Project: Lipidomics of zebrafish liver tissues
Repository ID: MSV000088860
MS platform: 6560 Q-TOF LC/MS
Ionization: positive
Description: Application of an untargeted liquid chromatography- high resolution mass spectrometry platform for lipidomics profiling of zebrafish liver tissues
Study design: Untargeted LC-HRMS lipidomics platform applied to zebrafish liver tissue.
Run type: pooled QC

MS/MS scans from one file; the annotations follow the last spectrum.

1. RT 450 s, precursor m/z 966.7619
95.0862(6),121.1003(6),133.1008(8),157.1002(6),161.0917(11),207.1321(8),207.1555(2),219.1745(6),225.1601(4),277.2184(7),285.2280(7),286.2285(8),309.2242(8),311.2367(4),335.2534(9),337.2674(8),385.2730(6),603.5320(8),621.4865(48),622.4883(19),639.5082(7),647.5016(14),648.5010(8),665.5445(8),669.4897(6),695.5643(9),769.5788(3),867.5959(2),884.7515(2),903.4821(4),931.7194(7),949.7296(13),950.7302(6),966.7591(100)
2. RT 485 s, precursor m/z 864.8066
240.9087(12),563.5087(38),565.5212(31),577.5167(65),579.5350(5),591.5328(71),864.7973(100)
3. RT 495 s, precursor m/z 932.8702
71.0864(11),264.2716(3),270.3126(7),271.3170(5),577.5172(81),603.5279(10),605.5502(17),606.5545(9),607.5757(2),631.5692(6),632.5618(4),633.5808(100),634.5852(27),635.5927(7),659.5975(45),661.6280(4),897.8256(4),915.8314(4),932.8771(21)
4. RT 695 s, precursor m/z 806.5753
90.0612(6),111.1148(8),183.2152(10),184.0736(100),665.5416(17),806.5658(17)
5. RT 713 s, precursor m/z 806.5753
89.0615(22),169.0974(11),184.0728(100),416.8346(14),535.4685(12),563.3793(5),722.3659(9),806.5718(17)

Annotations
1 (966.7619): Level 3: TG 60:13 | C63H96O6 | [M+NH4]+.
Annotated peaks: 95.0862: C7H11+ | 121.1003: C9H13+ | 133.1008: C10H13+ | 157.1002: C12H13+ | 219.1745: C15H23O+ | 286.2285: C20H30O+• | 311.2367: C22H31O+ | 385.2730: C25H37O3+ | 603.5320: C39H71O4+ | 621.4865: C41H65O4+ | 647.5016: C43H67O4+ | 648.5010: C42H66NO4+ | 669.4897: C45H65O4+ | 769.5788: C51H77O5+ | 931.7194: C63H95O5+ (H2O + NH3 lost) | 949.7296: C63H97O6+ (NH3 lost) | 966.7591: precursor
2 (864.8066): Level 3: TG 51:1 | C54H102O6 | [M+NH4]+.
Annotated peaks: 565.5212: C36H69O4+ | 577.5167: C37H69O4+ | 579.5350: C37H71O4+ | 591.5328: C38H71O4+ | 864.7973: precursor
3 (932.8702): Level 3: TG 56:2 | C59H110O6 | [M+NH4]+.
Annotated peaks: 71.0864: C5H11+ | 577.5172: C37H69O4+ | 605.5502: C39H73O4+ | 631.5692: C41H75O4+ | 633.5808: C41H77O4+ | 635.5927: C41H79O4+ | 659.5975: C43H79O4+ | 897.8256: C59H109O5+ (H2O + NH3 lost) | 915.8314: C59H111O6+ (NH3 lost)
4 (806.5753): [M+H]+ of PC 38:6, C46H80NO8P (rule-based lipid annotation).
Annotated peaks: 184.0736: C5H15NO4P+ | 806.5658: precursor
5 (806.5753): Level 3: PC 38:6 | C46H80NO8P | [M+H]+.
Annotated peaks: 184.0728: C5H15NO4P+ | 535.4685: C34H63O4+ | 806.5718: precursor
